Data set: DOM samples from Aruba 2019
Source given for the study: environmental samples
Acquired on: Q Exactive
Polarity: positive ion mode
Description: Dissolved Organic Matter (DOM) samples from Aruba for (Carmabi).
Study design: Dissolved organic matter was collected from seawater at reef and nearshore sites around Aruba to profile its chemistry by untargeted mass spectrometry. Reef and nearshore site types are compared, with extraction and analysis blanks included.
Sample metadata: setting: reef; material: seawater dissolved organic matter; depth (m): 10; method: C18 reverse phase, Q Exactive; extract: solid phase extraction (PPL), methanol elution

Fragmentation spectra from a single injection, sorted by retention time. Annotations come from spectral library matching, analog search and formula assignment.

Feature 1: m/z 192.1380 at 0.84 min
84.0450 11 C4H6NO+
96.0449 9 C5H6NO+ (loss of C7H12)
98.0968 14 C6H12N+ (loss of C6H6O)
100.0761 12 C5H10NO+ (loss of C7H8)
114.0915 18 C6H12NO+ (loss of C6H6)
119.0493 100 C8H7O+ (loss of C4H11N)
123.9645 8
128.1071 15 C7H14NO+ (loss of C5H4)
130.0862 8
144.0656 10
156.1381 9
174.1127 21
174.1487 39
192.1387 73 precursor
Call: C12H18NO+; most likely C12H17NO as [M+H]+. No structure assigned.
Chance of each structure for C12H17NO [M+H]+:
- DEET, CCN(CC)C(=O)c1cccc(C)c1 14%
- 4-methyl-N-(2-methylpropyl)benzamide, Cc1ccc(C(=O)NCC(C)C)cc1 3%
- something else 83%

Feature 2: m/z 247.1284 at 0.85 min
84.0448 10 C4H6NO+
84.0814 16 C5H10N+
86.0970 100 C5H12N+
95.0496 8 C6H7O+
102.0553 7 C4H8NO2+
116.0711 8 C5H10NO2+
130.0501 14 C5H8NO3+
130.0864 9 C6H12NO2+
148.0604 51 C5H10NO4+ (loss of C5H9NO)
159.0765 9 C6H11N2O3+ (loss of C4H8O2)
201.1235 7 C9H17N2O3+ (loss of CH2O2)
215.1042 8
229.1168 10
247.1287 24 precursor
Call: C10H19N2O5+; most likely C10H18N2O5 as [M+H]+. No structure assigned. Class: Carboxylic acids and derivatives.

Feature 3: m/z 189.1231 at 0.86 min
84.0814 58 C5H10N+
86.0972 16 C5H12N+
112.0760 20 C6H10NO+ (loss of C2H7NO2)
118.0865 64 C5H12NO2+ (loss of C3H5NO)
126.0915 100 C7H12NO+ (loss of CH5NO2)
128.0711 17 C6H10NO2+ (loss of C2H7NO)
130.0502 15 C5H8NO3+ (loss of C3H9N)
130.0862 20 C6H12NO2+ (loss of C2H5NO)
143.1178 36 C7H15N2O+ (loss of CH2O2)
144.1019 19 C7H14NO2+ (loss of CH3NO)
154.0863 71 C8H12NO2+ (loss of H2O + NH3)
171.0632 24
172.0968 84 C8H14NO3+ (loss of NH3)
189.1246 34 precursor
Call: Composition C8H17N2O3+; not identified further. Possibly formed in the source.

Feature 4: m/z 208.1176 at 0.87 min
88.0763 65 C4H10NO+
99.0444 75 C5H7O2+
104.0710 100 C4H10NO2+
111.0443 32 C6H7O2+ (loss of C2H11NO3)
116.0709 91 C5H10NO2+ (loss of C3H8O3)
127.0388 33 C6H7O3+ (loss of C2H11NO2)
127.0755 30 C7H11O2+ (loss of CH7NO3)
136.0618 61
144.0654 33 C6H10NO3+ (loss of C2H8O2)
148.0967 68 C6H14NO3+ (loss of C2H4O2)
155.0337 37
173.0810 44 C8H13O4+ (loss of H2O + NH3)
184.9697 56
190.0856 80
Call: Composition C8H18NO5+; not identified further.

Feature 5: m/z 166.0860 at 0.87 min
87.0445 2
100.0759 1
120.0810 28 C8H10N+ (loss of CH2O2)
121.0889 2
138.0551 2 C7H8NO2+ (loss of C2H4)
138.0913 2 C8H12NO+ (loss of CO)
148.0757 43 C9H10NO+ (loss of H2O)
166.0862 100 precursor
Call: C9H12NO2+; most likely C9H11NO2 as [M+H]+. No structure assigned.

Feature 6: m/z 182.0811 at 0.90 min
91.0547 12 C7H7+ (loss of C2H5NO3)
95.0496 5 C6H7O+ (loss of C3H5NO2)
103.0394 4
119.0493 27 C8H7O+ (loss of CH5NO2)
123.0442 41 C7H7O2+ (loss of C2H5NO)
136.0757 100 C8H10NO+ (loss of CH2O2)
147.0440 21 C9H7O2+ (loss of H2O + NH3)
164.0704 4
165.0546 39 C9H9O3+ (loss of NH3)
182.0809 9 precursor
Call: [M+H]+ of Tyrosine (C9H11NO3); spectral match. NC(Cc1ccc(O)cc1)C(=O)O. Belongs to Organic acids and derivatives > Carboxylic acids and derivatives.

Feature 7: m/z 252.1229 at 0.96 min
87.0446 2 C4H7O2+
136.0618 7
162.0915 2 C10H12NO+ (loss of C3H6O3)
176.1066 4 C11H14NO+ (loss of C2H4O3)
177.1146 14 C11H15NO+•
180.1016 5 C10H14NO2+ (loss of C3H4O2)
188.1071 2 C12H14NO+ (loss of CH2O2 + H2O)
192.1024 2 C11H14NO2+ (loss of C2H4O2)
192.1389 2
206.1161 3
234.0758 4
234.1119 21 C13H16NO3+ (loss of H2O)
234.1490 3
252.1236 100 precursor
Call: Composition C13H18NO4+; not identified further.

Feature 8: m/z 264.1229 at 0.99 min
100.1125 7 C6H14N+
144.0656 15 C6H10NO3+
170.0811 2 C8H12NO3+ (loss of C6H6O)
200.1077 2 C13H14NO+ (loss of CH2O2 + H2O)
204.1015 1 C12H14NO2+ (loss of C2H4O2)
211.0969 2 C11H15O4+ (loss of C3H3N)
218.1179 5 C13H16NO2+ (loss of CH2O2)
220.1336 2 C13H18NO2+ (loss of CO2)
229.0704 3
241.0664 1
246.0753 1
246.1120 7 C14H16NO3+ (loss of H2O)
246.1518 1
264.1238 100 precursor
Call: Composition C14H18NO4+; not identified further.

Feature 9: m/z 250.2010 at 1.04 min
83.0861 8 C6H11+
100.1125 100 C6H14N+
104.0710 6 C4H10NO2+
Call: Composition C12H28NO4+; not identified further. Class: Organooxygen compounds.

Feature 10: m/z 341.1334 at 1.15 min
100.1125 34 C6H14N+
111.0443 21 C6H7O2+
124.0762 9 C7H10NO+
154.0862 13 C8H12NO2+
171.1134 15 C8H15N2O2+
267.0976 10 C12H15N2O5+ (loss of C3H6O2)
277.1169 13
278.1030 13 C14H16NO5+ (loss of CH5NO2)
305.1127 31 C15H17N2O5+ (loss of 2 H2O)
306.0988 15
323.0857 12
323.1238 66 C15H19N2O6+ (loss of H2O)
324.1086 27 C15H18NO7+ (loss of NH3)
341.1349 100 precursor
Call: Composition C15H21N2O7+; not identified further.

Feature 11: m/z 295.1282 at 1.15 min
83.0861 3 C6H11+
100.1125 41 C6H14N+
101.1158 21
109.0651 3 C7H9O+
161.0962 4 C11H13O+
231.1130 5 C13H15N2O2+ (loss of CH2O2 + H2O)
232.0972 4 C13H14NO3+ (loss of CH5NO2)
234.1131 4 C13H16NO3+ (loss of CH3NO2)
249.1227 9 C13H17N2O3+ (loss of CH2O2)
259.1086 7 C14H15N2O3+ (loss of 2 H2O)
277.0815 7
277.1183 32 C14H17N2O4+ (loss of H2O)
278.1028 6 C14H16NO5+ (loss of NH3)
295.1300 100 precursor
Call: Composition C14H19N2O5+; not identified further.

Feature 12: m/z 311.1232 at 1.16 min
86.0970 6 C5H12N+
100.1126 12 C6H14N+
122.0716 11
136.0756 7 C8H10NO+
247.1109 10
248.0926 8 C13H14NO4+ (loss of CH5NO2)
249.1235 6 C13H17N2O3+ (loss of CH2O3)
265.1185 13 C13H17N2O4+ (loss of CH2O2)
266.1027 7 C13H16NO5+ (loss of CH3NO)
275.1023 17 C14H15N2O4+ (loss of 2 H2O)
293.1138 51 C14H17N2O5+ (loss of H2O)
293.1534 15
294.0953 14
311.1243 100 precursor
Call: Composition C14H19N2O6+; not identified further.

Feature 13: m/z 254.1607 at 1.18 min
87.0446 4 C4H7O2+
96.0812 4 C6H10N+
99.0444 4
103.0393 3
167.1179 6 C9H15N2O+ (loss of C2H5N3O)
190.0860 6
194.1305 11
195.1128 100 C10H15N2O2+ (loss of CH5N3)
208.1342 4
218.0815 4
236.0909 17
236.1286 6
236.1637 5
237.1338 5 C11H17N4O2+ (loss of NH3)
Call: C11H20N5O2+; most likely C11H19N5O2 as [M+H]+. No structure assigned.
Chance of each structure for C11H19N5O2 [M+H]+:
- Verpacamide A, NC(N)=NCCCC1NC(=O)C2CCCN2C1=O 40%
- something else 60%

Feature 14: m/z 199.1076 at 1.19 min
93.0703 4 C7H9+
95.0494 4 C6H7O+
97.0763 4 C5H9N2+
100.1122 5 C6H14N+ (loss of C3HNO3)
106.9923 9
112.0758 4 C6H10NO+ (loss of C3H5NO2)
125.0027 12
125.0710 46 C6H9N2O+ (loss of C3H6O2)
140.0706 4
153.1021 100 C8H13N2O+ (loss of CH2O2)
158.0030 7
171.1128 4 C8H15N2O2+ (loss of CO)
181.0973 58 C9H13N2O2+ (loss of H2O)
199.1078 64 precursor
Call: Composition C9H15N2O3+; not identified further.

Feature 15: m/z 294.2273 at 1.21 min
83.0861 8 C6H11+
84.0814 3
100.1125 100 C6H14N+
Call: C14H32NO5+; most likely C14H31NO5 as [M+H]+. No structure assigned. Class: Organooxygen compounds.
Chance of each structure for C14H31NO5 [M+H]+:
- NCCCCCCOCCOCCOCCOCCO (in silico) 14%
- something else 86%

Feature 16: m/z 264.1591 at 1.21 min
98.0604 2 C5H8NO+
100.1125 2 C6H14N+
144.0656 49 C6H10NO3+
190.0712 4
202.1224 2
218.1179 3 C13H16NO2+ (loss of C2H6O)
246.1129 6
246.1501 2
264.1595 100 precursor
Call: Composition C15H22NO3+; not identified further.

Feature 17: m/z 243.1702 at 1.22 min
81.0705 27 C6H9+
96.0808 9 C6H10N+
98.0968 79 C6H12N+
100.1125 16 C6H14N+
116.0709 30 C5H10NO2+
116.1070 14 C6H14NO+
140.0704 21 C7H10NO2+
196.1325 9 C11H18NO2+ (loss of CH5NO)
201.1235 24 C9H17N2O3+ (loss of C3H6)
207.1490 17 C12H19N2O+ (loss of 2 H2O)
225.1231 10
225.1597 100 C12H21N2O2+ (loss of H2O)
226.1436 56 C12H20NO3+ (loss of NH3)
243.1689 77 precursor
Call: Composition C12H23N2O3+; not identified further.

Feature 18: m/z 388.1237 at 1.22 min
83.0861 12 C6H11+
100.1125 100
261.0752 18 C14H13O5+
289.0708 14 C15H13O6+ (loss of CH9NO4)
289.1052 16
307.0820 27 C15H15O7+ (loss of CH7NO3)
307.1175 14
317.1018 14
325.0905 17
335.0760 26 C16H15O8+ (loss of 2 H2O + NH3)
335.1137 23
353.0845 42
353.1257 26
371.0968 13 C16H19O10+ (loss of NH3)
Call: Composition C16H22NO10+; not identified further.

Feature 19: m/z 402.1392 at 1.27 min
100.1125 100
201.0908 16 C13H13O2+
231.1016 16 C14H15O3+
257.0811 15 C15H13O4+
275.0895 30
303.0866 41 C16H15O6+ (loss of CH9NO4)
303.1229 21
321.0973 53 C16H17O7+ (loss of CH7NO3)
331.0813 26 C17H15O7+ (loss of H9NO3)
339.1100 28
349.0919 55 C17H17O8+ (loss of 2 H2O + NH3)
349.1283 27
367.1029 89 C17H19O9+ (loss of H2O + NH3)
385.1135 39 C17H21O10+ (loss of NH3)
Call: Composition C17H24NO10+; not identified further.

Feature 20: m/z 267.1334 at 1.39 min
99.0446 3 C5H7O2+
117.0548 5 C5H9O3+
119.0856 3 C9H11+
120.0812 7 C8H10N+
203.1184 4 C12H15N2O+ (loss of CH2O2 + H2O)
204.1023 2 C12H14NO2+ (loss of CH5NO2)
205.1345 4 C12H17N2O+ (loss of CH2O3)
221.1291 4 C12H17N2O2+ (loss of CH2O2)
222.1130 4 C12H16NO3+ (loss of CH3NO)
231.1134 8 C13H15N2O2+ (loss of 2 H2O)
249.0884 6
249.1238 29 C13H17N2O3+ (loss of H2O)
250.1072 4 C13H16NO4+ (loss of NH3)
267.1350 100 precursor
Call: Composition C13H19N2O4+; not identified further.

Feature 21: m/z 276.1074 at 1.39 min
84.0452 5 C4H6NO+
96.0448 6 C5H6NO+
98.0606 7 C5H8NO+
126.0553 17 C6H8NO2+
138.0550 100 C7H8NO2+
144.0657 17 C6H10NO3+
168.0657 13 C8H10NO3+
186.0761 10 C8H12NO4+ (loss of C3H6O3)
195.0658 3
241.0701 4 C11H13O6+ (loss of H2O + NH3)
241.1071 3
Call: Composition C11H18NO7+; not identified further. Class: Organooxygen compounds.

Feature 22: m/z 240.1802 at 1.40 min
89.0602 53 C4H9O2+
99.0444 5 C5H7O2+
103.0395 13 C4H7O3+
107.0707 5 C4H11O3+
117.0548 5 C5H9O3+
133.0860 34
151.0963 7 C6H15O4+ (loss of C4H11NO)
177.1124 6 C8H17O4+ (loss of C2H9NO)
194.0803 4
195.1228 100 C8H19O5+ (loss of C2H7N)
222.0755 8
222.1106 5
222.1477 3
223.1069 3
Call: C10H26NO5+; most likely C10H22O5 as [M+NH4]+. No structure assigned. Class: Organooxygen compounds.
Chance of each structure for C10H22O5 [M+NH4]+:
- 3,6,9,12-Tetraoxatetradecan-1-ol, CCOCCOCCOCCOCCO 43%
- something else 57%

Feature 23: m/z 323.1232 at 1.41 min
95.0496 6 C6H7O+
234.1130 5 C13H16NO3+ (loss of C2H3NO3)
259.1060 8 C11H17NO6+•
260.0929 7 C14H14NO4+ (loss of CH5NO2)
261.1244 7 C14H17N2O3+ (loss of CH2O3)
263.1017 6
277.1197 10
279.1343 5 C14H19N2O4+ (loss of CO2)
287.1016 5
288.0871 6 C15H14NO5+ (loss of H2O + NH3)
305.1131 34 C15H17N2O5+ (loss of H2O)
305.1504 14
306.0987 11
323.1241 100 precursor
Call: Composition C15H19N2O6+; not identified further.

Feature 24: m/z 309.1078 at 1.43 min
175.1120 3 C12H15O+
245.0915 4 C13H13N2O3+ (loss of CH2O2 + H2O)
247.1077 4 C13H15N2O3+ (loss of CH2O3)
255.0769 5 C14H11N2O3+ (loss of 3 H2O)
263.1033 7 C13H15N2O4+ (loss of CH2O2)
263.1387 3
273.0871 35 C14H13N2O4+ (loss of 2 H2O)
273.1228 5
277.0812 3 C13H13N2O5+ (loss of CH4O)
291.0974 44 C14H15N2O5+ (loss of H2O)
291.1339 24
292.0816 5 C14H14NO6+ (loss of NH3)
292.1183 5
309.1079 100 precursor
Call: Composition C14H17N2O6+; not identified further.

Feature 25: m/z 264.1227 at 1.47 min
95.0495 2 C6H7O+
125.0600 2 C7H9O2+
183.0657 2 C9H11O4+ (loss of C5H7N)
190.0864 2 C11H12NO2+ (loss of C3H6O2)
200.1073 3 C13H14NO+ (loss of CH2O2 + H2O)
202.1230 3 C13H16NO+ (loss of CH2O3)
211.0601 2
211.0965 2 C11H15O4+ (loss of C3H3N)
218.1170 5 C13H16NO2+ (loss of CH2O2)
229.0707 3
246.0765 2
246.1118 15 C14H16NO3+ (loss of H2O)
246.1507 3
264.1237 100 precursor
Call: Composition C14H18NO4+; not identified further.

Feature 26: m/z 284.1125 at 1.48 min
89.0603 15 C4H9O2+
103.0394 19 C4H7O3+
117.0547 11 C5H9O3+
133.0858 11 C6H13O3+
175.0755 9 C11H11O2+
178.0862 11 C10H12NO2+
194.1167 7
220.0965 10 C12H14NO3+ (loss of CH2O2 + H2O)
221.1027 10
224.0915 15 C11H14NO4+ (loss of C2H4O2)
238.1070 32 C12H16NO4+ (loss of CH2O2)
239.1495 18
266.1002 10
284.1127 100 precursor
Call: C13H18NO6+; most likely C13H17NO6 as [M+H]+. No structure assigned.

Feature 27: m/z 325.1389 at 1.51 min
140.0707 8 C7H10NO2+
246.1129 6 C14H16NO3+ (loss of CH5NO3)
261.1222 7
262.1068 10 C14H16NO4+ (loss of CH5NO2)
263.1043 11
264.0876 7 C13H14NO5+ (loss of C2H7NO)
279.0970 7 C13H15N2O5+ (loss of C2H6O)
279.1342 13 C14H19N2O4+ (loss of CH2O2)
281.1122 10
289.1173 17
307.0920 16
307.1288 47 C15H19N2O5+ (loss of H2O)
308.1140 16 C15H18NO6+ (loss of NH3)
325.1403 100 precursor
Call: Composition C15H21N2O6+; not identified further.

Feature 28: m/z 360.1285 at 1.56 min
217.0862 23 C13H13O3+
233.0808 36 C13H13O4+
251.0917 20 C13H15O5+
261.0753 38 C14H13O5+ (loss of CH9NO4)
261.1126 21
279.0870 53 C14H15O6+ (loss of CH7NO3)
289.0718 22 C15H13O6+ (loss of H9NO3)
289.1069 19
297.0975 37 C14H17O7+ (loss of CH5NO2)
307.0819 57 C15H15O7+ (loss of 2 H2O + NH3)
307.1182 32
325.0917 100 C15H17O8+ (loss of H2O + NH3)
325.1289 27
343.1018 52 C15H19O9+ (loss of NH3)
Call: C15H22NO9+; most likely C15H18O9 as [M+NH4]+. No structure assigned.

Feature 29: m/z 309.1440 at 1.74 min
124.0759 3 C7H10NO+
245.0910 5
247.1079 5 C13H15N2O3+ (loss of C2H6O2)
247.1452 4 C14H19N2O2+ (loss of CH2O3)
263.1045 7
263.1384 5 C14H19N2O3+ (loss of CH2O2)
264.1241 4 C14H18NO4+ (loss of CH3NO)
273.0878 4
273.1227 4 C15H17N2O3+ (loss of 2 H2O)
291.0971 28
291.1338 31 C15H19N2O4+ (loss of H2O)
292.0819 5
292.1161 4
309.1455 100 precursor
Call: Composition C15H21N2O5+; not identified further.

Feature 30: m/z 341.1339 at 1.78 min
175.0755 15 C11H11O2+
234.1123 16 C13H16NO3+
260.0921 17 C14H14NO4+ (loss of CH7NO3)
261.1306 34
277.1159 21
278.1028 25 C14H16NO5+ (loss of CH5NO2)
295.1277 19
305.1104 44
306.0999 26
323.0799 18
323.1234 77 C15H19N2O6+ (loss of H2O)
323.1617 16
324.1049 42
341.1330 100 precursor
Call: Composition C15H21N2O7+; not identified further.
